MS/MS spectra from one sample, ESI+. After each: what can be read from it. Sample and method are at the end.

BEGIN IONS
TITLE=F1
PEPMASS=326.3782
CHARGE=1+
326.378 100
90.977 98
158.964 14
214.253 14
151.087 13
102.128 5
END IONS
No annotation. RT 10.7 min.

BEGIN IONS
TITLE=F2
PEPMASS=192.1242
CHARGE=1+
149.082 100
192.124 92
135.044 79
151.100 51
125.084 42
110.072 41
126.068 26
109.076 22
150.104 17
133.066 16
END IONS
Peaks explained: 151.100 C7H11N4+, 149.082 C7H9N4+. Composition C9H14N5+; not identified further. (p = 0.93). RT 10.9 min.

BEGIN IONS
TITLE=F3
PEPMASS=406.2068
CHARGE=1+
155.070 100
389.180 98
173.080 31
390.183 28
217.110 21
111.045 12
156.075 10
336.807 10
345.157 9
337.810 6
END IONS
Assigned ions: 389.180 C18H29O9+, 111.045 C6H7O2+. Composition C18H32NO9+; not identified further. Class: Carboxylic acids and derivatives. (p = 0.99). RT 11.2 min.

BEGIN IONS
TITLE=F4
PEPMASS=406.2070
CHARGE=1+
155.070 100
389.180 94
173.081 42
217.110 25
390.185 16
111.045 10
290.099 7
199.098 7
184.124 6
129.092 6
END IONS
Peaks explained: 389.180 C18H29O9+, 111.045 C6H7O2+. Composition C18H32NO9+; not identified further. (p = 0.99). RT 11.7 min.

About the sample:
Organism or sample type: Homo sapiens
Acquired on: Q Exactive
Study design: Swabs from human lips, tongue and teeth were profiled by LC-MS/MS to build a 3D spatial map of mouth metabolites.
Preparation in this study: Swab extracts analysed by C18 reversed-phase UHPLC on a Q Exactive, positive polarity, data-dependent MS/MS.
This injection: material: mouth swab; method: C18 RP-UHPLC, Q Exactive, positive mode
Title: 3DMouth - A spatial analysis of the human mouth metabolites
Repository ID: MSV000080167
